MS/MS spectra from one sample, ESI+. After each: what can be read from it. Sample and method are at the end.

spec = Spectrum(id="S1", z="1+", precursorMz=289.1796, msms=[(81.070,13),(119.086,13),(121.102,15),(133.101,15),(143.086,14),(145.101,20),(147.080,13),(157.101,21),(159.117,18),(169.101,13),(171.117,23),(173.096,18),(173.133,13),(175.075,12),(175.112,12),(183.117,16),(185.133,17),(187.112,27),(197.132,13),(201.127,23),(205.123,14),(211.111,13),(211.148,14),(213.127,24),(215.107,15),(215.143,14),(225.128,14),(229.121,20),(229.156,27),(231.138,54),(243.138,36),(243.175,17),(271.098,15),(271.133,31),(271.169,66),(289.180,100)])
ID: Composition C18H25O3+; not identified further. Retention time: 7.3 min.

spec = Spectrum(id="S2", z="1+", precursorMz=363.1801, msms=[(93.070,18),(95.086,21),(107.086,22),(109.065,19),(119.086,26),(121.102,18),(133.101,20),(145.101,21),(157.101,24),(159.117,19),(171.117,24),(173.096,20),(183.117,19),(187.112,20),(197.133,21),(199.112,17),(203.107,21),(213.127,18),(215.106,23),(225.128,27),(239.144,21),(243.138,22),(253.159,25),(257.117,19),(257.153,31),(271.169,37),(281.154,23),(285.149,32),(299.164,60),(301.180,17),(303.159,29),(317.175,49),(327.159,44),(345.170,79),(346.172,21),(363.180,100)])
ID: Likely formula C20H26O6 ([M+H]+, ion C20H27O6+). Retention time: 7.2 min.

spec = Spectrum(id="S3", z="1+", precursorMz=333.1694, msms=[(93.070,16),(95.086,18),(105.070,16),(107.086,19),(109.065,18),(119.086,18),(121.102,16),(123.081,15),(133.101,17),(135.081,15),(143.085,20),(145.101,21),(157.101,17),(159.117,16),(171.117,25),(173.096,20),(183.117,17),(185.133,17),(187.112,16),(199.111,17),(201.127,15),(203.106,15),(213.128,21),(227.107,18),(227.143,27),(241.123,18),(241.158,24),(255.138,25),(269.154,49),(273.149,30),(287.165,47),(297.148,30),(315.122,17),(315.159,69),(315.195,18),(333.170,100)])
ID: Main product ions: 315.159 C19H23O4+, 297.148 C19H21O3+, 287.165 C18H23O3+, 273.149 C17H21O3+, 269.154 C18H21O2+, 255.138 C17H19O2+. Composition C19H25O5+; not identified further. Retention time: 7.2 min.

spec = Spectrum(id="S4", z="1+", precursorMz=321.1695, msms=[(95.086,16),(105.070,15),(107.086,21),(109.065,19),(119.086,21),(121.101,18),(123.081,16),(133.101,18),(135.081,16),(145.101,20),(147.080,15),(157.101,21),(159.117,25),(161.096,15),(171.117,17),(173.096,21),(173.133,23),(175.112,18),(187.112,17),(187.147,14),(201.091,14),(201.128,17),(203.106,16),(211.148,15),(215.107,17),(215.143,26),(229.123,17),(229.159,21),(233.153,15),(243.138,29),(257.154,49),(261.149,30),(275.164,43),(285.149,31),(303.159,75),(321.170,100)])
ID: Likely formula C18H24O5 ([M+H]+, ion C18H25O5+). Retention time: 7.2 min.

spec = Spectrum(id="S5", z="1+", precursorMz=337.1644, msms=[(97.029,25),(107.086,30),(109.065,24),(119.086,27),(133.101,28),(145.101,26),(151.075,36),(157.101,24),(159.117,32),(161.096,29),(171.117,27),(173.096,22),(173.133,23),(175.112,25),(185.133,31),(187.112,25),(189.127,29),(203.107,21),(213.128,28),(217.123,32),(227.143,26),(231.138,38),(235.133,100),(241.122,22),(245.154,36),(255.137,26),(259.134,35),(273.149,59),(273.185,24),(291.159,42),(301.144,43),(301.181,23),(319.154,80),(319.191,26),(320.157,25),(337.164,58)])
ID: Composition C18H25O6+; not identified further. Retention time: 7.2 min.

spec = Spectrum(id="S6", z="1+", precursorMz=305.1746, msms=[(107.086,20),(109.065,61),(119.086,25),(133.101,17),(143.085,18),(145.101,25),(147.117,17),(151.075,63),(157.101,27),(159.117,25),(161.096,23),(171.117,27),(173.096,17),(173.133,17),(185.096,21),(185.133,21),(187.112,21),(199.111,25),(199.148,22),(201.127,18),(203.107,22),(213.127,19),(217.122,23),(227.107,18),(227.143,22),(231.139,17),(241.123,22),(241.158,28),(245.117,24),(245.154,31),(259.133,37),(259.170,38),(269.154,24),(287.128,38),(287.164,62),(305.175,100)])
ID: Composition C18H25O4+; not identified further. Retention time: 7.2 min.

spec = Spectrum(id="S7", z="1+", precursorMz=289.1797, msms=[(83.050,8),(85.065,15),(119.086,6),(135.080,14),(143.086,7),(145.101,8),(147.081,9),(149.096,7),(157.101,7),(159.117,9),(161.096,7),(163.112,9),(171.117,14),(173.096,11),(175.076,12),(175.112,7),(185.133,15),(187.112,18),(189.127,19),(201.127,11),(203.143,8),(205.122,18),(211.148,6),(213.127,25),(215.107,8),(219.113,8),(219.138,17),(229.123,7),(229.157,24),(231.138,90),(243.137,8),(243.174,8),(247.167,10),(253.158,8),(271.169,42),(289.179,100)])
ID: Composition C18H25O3+; not identified further. Retention time: 7.2 min.

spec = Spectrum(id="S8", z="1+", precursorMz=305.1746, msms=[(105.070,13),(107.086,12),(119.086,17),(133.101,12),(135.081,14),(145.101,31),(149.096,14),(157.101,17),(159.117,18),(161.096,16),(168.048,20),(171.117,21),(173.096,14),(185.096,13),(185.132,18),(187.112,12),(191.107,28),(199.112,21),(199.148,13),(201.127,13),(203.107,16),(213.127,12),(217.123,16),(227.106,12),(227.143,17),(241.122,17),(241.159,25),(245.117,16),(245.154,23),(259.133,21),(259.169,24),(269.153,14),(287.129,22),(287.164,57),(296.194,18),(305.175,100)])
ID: Composition C18H25O4+; not identified further. Retention time: 7.1 min.

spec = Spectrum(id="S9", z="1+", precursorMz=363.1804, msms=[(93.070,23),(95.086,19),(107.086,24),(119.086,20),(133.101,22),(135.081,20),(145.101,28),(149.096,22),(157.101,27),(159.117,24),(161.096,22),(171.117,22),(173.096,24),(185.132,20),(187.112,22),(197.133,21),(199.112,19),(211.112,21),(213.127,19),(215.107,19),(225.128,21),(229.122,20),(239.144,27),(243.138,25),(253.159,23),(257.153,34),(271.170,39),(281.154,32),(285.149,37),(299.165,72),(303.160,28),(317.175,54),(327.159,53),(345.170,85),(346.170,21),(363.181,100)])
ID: Main product ions: 345.170 C20H25O5+, 317.175 C19H25O4+, 299.165 C19H23O3+, 271.170 C18H23O2+. Composition C20H27O6+; not identified further. Retention time: 7.1 min.

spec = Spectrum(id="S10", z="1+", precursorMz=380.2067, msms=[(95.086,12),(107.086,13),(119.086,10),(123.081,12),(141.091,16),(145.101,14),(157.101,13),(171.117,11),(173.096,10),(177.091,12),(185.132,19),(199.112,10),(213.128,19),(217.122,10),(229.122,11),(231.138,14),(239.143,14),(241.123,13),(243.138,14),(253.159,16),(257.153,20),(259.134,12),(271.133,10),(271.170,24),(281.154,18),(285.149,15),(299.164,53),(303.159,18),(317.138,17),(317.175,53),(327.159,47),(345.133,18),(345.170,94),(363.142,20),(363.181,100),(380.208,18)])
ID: Likely formula C20H26O6 ([M+NH4]+, ion C20H30NO6+). Retention time: 7.2 min.

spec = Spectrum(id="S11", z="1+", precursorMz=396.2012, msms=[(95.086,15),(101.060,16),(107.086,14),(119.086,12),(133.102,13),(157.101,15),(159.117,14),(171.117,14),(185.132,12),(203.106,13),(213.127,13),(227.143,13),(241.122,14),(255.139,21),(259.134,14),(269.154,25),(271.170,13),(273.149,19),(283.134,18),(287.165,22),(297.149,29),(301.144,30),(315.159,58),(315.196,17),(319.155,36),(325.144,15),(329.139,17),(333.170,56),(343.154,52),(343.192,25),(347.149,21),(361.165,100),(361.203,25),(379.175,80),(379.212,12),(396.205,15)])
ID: Main product ions: 379.175 C20H27O7+, 361.165 C20H25O6+. Likely formula C20H26O7 ([M+NH4]+, ion C20H30NO7+). Retention time: 7.1 min.

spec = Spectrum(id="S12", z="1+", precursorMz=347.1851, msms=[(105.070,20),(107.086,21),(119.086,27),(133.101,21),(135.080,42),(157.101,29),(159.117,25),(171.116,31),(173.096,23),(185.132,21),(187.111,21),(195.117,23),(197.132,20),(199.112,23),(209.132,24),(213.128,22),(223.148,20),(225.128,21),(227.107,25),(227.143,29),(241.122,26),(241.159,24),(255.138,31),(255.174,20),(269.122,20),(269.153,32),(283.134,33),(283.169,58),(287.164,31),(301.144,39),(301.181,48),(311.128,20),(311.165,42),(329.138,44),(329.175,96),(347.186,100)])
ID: Composition C20H27O5+; not identified further. Retention time: 7.2 min.

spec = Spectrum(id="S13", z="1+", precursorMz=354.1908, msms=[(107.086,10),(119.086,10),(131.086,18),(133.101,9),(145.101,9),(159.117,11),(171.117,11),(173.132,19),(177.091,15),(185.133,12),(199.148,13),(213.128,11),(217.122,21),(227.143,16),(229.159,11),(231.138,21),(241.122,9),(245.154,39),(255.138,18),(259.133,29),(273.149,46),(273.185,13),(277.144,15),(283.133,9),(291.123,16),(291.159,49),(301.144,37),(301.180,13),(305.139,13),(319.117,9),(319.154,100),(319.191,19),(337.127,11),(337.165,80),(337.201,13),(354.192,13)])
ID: Likely formula C18H24O6 ([M+NH4]+, ion C18H28NO6+). Retention time: 7.1 min.

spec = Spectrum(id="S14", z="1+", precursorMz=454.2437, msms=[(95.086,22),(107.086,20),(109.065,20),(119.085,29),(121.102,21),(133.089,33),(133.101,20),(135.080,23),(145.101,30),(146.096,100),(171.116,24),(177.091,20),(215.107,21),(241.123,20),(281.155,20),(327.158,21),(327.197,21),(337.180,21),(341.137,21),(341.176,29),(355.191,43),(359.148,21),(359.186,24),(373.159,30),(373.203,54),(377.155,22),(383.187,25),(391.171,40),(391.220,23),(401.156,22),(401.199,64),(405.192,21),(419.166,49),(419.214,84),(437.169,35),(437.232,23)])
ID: Composition C23H36NO8+; not identified further. Retention time: 7.3 min.

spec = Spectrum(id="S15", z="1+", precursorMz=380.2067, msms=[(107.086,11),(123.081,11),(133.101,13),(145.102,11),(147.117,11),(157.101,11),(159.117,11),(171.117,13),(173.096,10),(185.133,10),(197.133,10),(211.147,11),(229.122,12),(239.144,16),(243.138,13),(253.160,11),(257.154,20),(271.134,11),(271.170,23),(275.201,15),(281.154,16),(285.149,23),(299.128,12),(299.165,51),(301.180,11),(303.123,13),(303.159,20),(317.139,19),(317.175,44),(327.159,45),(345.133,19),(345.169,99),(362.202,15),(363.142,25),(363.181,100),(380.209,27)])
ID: Likely formula C20H26O6 ([M+NH4]+, ion C20H30NO6+). Retention time: 7.1 min.

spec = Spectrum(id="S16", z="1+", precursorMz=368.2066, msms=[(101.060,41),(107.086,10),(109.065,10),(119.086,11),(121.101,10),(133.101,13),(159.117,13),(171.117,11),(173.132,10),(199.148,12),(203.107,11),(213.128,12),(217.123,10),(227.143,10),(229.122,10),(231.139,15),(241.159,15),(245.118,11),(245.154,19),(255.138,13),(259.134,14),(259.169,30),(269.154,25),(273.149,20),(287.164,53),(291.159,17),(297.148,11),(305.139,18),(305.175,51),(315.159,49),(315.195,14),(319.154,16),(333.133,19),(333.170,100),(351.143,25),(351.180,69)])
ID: Likely formula C19H26O6 ([M+NH4]+, ion C19H30NO6+). Retention time: 7.2 min.

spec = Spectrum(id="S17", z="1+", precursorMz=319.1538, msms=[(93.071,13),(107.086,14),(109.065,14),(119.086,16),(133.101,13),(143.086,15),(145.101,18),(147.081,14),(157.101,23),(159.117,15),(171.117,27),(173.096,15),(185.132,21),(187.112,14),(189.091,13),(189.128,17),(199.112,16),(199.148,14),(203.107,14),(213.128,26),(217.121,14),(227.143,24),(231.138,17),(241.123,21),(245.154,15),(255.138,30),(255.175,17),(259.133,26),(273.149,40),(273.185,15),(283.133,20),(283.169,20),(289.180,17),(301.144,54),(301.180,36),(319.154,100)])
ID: Composition C18H23O5+; not identified further. Possibly formed in the source. Retention time: 7.2 min.

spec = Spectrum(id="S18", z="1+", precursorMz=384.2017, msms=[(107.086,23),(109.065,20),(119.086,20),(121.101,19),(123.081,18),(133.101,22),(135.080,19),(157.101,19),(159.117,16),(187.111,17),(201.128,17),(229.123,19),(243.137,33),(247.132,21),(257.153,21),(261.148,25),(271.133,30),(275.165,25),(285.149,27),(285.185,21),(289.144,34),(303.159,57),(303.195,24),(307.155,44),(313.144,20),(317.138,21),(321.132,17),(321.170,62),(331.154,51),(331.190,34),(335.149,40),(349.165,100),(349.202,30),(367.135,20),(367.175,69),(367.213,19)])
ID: Peaks explained: 367.175 C19H27O7+, 349.165 C19H25O6+. Likely formula C19H26O7 ([M+NH4]+, ion C19H30NO7+). Retention time: 7.3 min.

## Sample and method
Source given for the study: environmental samples
Mass spectrometer: Q Exactive
Preparation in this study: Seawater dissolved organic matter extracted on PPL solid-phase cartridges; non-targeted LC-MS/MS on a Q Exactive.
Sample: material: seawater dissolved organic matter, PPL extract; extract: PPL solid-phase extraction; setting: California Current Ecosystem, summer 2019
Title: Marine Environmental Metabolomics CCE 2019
